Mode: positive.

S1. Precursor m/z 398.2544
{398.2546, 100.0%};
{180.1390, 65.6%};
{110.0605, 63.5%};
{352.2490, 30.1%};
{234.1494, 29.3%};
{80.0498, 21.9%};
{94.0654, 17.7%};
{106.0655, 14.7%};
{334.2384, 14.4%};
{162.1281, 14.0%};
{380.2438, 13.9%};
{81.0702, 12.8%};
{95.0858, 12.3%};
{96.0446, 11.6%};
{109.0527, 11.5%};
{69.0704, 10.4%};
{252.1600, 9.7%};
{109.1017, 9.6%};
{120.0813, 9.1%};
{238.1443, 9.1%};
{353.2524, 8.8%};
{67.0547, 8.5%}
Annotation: Ion formula C21H36NO6+; adduct and structure open. Eluted at 5.7 min.

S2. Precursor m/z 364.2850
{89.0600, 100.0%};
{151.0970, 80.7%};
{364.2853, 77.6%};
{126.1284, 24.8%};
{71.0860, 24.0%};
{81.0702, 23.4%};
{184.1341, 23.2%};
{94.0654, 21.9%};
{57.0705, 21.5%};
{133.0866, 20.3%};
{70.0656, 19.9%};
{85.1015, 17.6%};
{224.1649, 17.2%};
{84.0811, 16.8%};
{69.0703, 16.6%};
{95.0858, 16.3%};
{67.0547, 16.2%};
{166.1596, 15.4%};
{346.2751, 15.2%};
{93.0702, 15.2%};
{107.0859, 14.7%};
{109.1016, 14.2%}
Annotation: Ion formula C22H38NO3+; adduct and structure open. Eluted at 5.7 min.

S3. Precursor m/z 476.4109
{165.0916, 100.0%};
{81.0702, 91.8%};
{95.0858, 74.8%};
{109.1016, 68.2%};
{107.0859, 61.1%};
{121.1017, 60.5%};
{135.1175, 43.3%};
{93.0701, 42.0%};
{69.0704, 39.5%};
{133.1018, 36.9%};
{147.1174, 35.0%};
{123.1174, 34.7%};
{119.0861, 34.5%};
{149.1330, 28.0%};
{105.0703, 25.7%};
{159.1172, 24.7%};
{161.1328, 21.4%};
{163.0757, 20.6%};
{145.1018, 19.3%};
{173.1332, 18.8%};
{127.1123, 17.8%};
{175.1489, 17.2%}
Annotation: Ion C30H54NO3+, likely [M+NH4]+ of C30H50O3; structure open. Likely class: Prenol lipids. Eluted at 5.7 min.

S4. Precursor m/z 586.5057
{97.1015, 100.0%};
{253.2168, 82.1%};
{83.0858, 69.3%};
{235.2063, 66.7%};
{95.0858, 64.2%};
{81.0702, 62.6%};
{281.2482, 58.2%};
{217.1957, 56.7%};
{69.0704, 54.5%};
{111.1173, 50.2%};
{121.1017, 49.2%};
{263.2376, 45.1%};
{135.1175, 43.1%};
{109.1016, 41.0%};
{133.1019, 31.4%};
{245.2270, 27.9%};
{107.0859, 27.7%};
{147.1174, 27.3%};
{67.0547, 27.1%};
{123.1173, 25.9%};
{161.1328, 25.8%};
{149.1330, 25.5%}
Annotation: Ion formula probably C34H68NO6+. Eluted at 5.7 min.

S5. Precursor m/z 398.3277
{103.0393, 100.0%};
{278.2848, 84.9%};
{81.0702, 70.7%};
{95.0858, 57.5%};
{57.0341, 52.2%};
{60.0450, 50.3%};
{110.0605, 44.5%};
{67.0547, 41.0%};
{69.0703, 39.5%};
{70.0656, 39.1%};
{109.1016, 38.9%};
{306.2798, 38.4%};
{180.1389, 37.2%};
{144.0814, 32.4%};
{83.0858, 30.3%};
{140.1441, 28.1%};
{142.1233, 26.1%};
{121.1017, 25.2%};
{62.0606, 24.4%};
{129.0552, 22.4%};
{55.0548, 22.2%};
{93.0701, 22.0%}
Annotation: Ion formula probably C23H44NO4+. Eluted at 5.8 min.

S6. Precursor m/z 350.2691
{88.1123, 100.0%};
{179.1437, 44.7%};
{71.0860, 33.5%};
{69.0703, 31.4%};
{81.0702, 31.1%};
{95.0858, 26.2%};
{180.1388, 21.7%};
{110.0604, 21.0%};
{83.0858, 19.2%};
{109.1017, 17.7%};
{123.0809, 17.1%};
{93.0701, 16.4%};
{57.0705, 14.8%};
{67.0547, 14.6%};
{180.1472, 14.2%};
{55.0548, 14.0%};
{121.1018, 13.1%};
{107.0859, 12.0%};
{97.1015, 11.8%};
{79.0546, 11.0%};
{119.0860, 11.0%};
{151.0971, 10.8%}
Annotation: Ion formula C21H36NO3+; adduct and structure open. Eluted at 5.8 min.

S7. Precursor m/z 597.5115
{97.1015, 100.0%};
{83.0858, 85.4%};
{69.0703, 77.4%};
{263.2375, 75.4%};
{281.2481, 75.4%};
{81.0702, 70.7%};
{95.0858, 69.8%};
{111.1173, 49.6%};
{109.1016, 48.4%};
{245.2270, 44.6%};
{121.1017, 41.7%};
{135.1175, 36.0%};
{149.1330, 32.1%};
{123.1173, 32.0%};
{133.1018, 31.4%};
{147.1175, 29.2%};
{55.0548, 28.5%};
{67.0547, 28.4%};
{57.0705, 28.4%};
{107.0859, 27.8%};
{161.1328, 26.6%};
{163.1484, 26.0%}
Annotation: Ion formula C36H69O6+; adduct and structure open. Likely class: Fatty Acyls. Eluted at 5.9 min.

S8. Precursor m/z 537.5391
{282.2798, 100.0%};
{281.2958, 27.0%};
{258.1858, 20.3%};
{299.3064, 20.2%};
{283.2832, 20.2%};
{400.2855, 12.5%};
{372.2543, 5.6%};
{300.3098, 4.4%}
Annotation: Unassigned. Eluted at 5.9 min.

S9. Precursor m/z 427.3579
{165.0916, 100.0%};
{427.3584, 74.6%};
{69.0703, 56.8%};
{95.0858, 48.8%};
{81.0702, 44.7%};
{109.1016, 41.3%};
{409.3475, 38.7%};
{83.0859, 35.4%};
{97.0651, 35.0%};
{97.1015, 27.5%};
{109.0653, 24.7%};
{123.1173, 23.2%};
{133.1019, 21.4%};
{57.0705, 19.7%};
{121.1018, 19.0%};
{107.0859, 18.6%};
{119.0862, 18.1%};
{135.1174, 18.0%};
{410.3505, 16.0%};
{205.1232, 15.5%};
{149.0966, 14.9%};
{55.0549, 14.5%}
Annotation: Ion formula probably C29H47O2+. Eluted at 5.9 min.

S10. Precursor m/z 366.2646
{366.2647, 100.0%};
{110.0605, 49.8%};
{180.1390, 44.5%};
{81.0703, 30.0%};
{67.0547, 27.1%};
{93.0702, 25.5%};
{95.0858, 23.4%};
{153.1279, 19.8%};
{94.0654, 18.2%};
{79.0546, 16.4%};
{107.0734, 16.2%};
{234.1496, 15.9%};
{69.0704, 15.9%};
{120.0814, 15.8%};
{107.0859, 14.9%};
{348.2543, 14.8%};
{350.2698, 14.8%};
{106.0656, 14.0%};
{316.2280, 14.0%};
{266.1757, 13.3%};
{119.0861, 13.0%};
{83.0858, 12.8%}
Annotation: Ion formula C21H36NO4+; adduct and structure open. Eluted at 5.9 min.

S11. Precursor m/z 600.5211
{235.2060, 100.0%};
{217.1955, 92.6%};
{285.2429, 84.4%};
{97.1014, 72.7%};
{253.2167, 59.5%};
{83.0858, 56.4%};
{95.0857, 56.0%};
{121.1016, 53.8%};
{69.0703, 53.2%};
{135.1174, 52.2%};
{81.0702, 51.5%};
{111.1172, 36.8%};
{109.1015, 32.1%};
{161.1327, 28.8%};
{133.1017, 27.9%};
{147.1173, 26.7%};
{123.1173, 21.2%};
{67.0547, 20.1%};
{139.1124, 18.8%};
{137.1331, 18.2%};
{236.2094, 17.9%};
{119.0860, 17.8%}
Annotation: Ion C35H70NO6+, likely [M+NH4]+ of C35H66O6; structure open. Eluted at 5.9 min.

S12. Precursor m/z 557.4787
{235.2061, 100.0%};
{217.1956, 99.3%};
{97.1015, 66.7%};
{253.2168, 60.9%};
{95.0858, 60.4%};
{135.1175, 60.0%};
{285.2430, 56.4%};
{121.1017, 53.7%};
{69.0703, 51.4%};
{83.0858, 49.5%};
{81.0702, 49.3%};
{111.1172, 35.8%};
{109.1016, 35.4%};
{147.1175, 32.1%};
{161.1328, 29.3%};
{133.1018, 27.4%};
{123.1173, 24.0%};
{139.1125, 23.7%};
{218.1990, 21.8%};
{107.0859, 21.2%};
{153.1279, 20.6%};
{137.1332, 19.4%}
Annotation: Level 4: C33H64O6 | [M+H]+. Eluted at 5.9 min.

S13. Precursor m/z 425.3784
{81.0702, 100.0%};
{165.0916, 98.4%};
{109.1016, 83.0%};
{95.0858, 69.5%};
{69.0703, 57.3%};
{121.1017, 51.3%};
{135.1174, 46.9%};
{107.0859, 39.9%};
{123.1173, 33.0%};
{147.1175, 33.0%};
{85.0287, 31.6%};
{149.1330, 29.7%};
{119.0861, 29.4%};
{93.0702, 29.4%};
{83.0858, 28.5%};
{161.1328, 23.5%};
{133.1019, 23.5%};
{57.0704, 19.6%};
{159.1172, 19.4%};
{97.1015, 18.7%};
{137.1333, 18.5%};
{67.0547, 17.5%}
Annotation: Ion formula C30H49O+; adduct and structure open. Eluted at 5.9 min.

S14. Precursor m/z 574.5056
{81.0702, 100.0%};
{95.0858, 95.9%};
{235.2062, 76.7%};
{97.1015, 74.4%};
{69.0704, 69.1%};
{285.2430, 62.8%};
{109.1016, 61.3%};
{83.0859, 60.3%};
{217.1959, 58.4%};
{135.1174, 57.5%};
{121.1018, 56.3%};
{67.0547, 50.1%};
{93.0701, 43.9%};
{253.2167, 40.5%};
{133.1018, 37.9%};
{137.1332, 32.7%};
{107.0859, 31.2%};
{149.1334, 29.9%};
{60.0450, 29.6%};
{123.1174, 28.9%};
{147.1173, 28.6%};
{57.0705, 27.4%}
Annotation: Level 4: C33H68NO6+. Eluted at 6.0 min.

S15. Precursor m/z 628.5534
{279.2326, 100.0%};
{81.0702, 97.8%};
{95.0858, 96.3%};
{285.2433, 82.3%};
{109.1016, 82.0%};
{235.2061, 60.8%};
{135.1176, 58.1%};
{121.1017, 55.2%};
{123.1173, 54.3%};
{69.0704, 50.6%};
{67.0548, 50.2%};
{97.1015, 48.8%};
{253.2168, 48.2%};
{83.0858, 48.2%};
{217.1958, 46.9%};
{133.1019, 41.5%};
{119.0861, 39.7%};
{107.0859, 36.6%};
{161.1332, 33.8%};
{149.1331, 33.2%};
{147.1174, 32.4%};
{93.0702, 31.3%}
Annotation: Ion C37H74NO6+, likely [M+NH4]+ of C37H70O6; structure open. Likely class: Fatty Acyls. Eluted at 6.0 min.

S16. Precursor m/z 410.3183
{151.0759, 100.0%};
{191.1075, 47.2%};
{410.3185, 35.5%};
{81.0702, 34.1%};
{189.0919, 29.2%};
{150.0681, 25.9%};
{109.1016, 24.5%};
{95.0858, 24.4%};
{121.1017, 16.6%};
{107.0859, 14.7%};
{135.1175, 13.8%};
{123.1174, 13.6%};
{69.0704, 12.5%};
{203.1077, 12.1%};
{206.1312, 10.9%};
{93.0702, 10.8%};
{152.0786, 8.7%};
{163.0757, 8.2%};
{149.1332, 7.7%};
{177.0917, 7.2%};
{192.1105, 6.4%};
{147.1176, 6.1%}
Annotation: Formula only (level 4): ion C28H42O2+; adduct uncertain. Eluted at 6.0 min.

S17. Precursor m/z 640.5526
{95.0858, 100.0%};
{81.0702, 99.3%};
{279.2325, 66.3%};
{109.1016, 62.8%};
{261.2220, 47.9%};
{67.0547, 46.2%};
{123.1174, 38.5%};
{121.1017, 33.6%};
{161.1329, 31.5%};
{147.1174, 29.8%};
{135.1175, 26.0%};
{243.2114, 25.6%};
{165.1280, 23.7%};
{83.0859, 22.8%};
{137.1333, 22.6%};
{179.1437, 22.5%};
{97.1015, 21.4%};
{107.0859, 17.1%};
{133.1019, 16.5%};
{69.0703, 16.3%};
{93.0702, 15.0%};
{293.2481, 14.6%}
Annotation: Ion formula probably C38H74NO6+. Eluted at 6.1 min.

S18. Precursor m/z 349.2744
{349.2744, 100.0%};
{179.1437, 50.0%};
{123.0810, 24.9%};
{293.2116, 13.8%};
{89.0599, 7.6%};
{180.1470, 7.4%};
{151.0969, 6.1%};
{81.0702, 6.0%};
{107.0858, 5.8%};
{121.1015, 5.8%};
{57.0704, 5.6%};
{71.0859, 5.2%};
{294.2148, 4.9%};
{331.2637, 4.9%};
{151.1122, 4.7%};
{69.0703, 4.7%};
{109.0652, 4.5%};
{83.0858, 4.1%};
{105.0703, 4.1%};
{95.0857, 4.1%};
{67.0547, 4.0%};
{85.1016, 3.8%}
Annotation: Ion formula C22H37O3+; adduct and structure open. Eluted at 6.1 min.

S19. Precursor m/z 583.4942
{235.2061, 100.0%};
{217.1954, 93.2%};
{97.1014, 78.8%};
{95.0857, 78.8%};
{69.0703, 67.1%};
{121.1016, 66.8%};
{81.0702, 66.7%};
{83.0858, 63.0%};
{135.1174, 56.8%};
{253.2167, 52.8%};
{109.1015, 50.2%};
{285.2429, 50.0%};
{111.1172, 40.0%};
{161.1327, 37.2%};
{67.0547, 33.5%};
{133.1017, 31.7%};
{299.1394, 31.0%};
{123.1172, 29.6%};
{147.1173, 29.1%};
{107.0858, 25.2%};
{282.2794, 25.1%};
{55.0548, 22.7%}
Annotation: Formula only (level 4): C35H66O6, [M+H]+. Eluted at 6.1 min.

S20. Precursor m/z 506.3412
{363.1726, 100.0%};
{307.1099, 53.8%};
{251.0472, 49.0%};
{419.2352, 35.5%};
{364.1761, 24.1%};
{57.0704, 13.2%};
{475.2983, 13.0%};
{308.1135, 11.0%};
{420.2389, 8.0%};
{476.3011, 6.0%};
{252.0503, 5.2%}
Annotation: Not annotated. Eluted at 6.2 min.

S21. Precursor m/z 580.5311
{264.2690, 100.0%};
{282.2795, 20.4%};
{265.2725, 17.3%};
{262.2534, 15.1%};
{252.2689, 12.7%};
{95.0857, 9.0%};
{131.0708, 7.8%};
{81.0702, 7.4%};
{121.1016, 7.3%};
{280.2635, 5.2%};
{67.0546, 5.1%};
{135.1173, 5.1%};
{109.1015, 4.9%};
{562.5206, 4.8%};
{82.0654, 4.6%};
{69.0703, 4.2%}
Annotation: Ion C36H70NO4+, likely [M+H]+ of C36H69NO4; structure open. Eluted at 6.2 min.

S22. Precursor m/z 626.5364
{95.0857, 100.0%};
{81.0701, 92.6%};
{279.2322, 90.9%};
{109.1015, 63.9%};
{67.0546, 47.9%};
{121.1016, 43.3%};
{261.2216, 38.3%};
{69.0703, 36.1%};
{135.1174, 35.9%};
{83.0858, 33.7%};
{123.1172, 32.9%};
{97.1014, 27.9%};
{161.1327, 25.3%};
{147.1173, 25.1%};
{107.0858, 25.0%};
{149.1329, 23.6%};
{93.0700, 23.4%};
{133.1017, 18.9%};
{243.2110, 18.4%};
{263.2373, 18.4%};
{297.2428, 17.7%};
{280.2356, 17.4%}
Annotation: Ion C37H72NO6+, likely [M+NH4]+ of C37H68O6; structure open. Eluted at 6.2 min.
Structure candidates for C37H68O6 [M+NH4]+, most likely first: CCCCCCC(O)CC=CCCCCCCCC(=O)OCOC(=O)CCCCCCCC=CCC(O)CCCCCC 0.09; CCCCCC=CCC(O)CCCCCCCCC(=O)OCOC(=O)CCCCCCCCC(O)CC=CCCCCC 0.05; something else 0.86

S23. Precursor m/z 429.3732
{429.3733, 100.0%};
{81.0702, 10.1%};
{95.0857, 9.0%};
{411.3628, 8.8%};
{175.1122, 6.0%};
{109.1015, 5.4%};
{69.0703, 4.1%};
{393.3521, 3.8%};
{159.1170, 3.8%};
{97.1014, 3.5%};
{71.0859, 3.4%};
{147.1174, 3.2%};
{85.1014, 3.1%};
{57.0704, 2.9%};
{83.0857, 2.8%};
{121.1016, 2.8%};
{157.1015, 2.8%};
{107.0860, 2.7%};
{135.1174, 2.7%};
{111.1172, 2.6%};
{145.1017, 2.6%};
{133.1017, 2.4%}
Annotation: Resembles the [M+H-H2O]+ spectrum of cholestan-6-oxo-3,5-diol (LMST01010126) (CC(C)CCCC(C)C1CCC2C3CC(=O)C4(O)CC(O)CCC4(C)C3CCC12C, m/z 401.3414); the precursor differs by +C2H4. Ion formula C29H49O2+. The scaffold is a hypothesis. Eluted at 6.3 min.

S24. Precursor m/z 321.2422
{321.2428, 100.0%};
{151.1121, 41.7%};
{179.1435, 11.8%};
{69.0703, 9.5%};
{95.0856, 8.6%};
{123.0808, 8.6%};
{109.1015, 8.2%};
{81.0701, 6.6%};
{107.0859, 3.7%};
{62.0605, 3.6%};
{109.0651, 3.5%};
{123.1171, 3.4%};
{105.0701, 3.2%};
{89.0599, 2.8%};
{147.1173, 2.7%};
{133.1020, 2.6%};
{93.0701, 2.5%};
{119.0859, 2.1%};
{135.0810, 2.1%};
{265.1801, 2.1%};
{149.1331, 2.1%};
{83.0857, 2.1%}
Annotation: Ion formula C20H33O3+; adduct and structure open. Eluted at 6.3 min.

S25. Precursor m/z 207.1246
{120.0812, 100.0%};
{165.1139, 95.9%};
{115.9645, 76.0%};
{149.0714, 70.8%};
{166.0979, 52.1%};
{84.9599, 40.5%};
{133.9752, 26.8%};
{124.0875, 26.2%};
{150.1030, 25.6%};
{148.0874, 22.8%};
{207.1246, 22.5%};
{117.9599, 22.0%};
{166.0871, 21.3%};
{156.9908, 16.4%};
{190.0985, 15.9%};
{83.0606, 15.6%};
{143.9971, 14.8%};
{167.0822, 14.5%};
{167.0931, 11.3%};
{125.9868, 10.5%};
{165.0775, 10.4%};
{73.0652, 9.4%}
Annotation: Ion formula C10H15N4O+; adduct and structure open. This ion alone may not settle the call. Eluted at 6.3 min.

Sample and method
Organism or sample type: Mus musculus
Acquired on: Q-Exactive
Study design: Fecal metabolomes of atherosclerosis-prone knockout mice on a high-fat diet were followed over time. Mice were exposed to intermittent hypoxia and hypercapnia (a model of sleep apnea) or room air to find gut metabolites predicting exposure.
Sample metadata: material: feces
Data set: assorted dataset
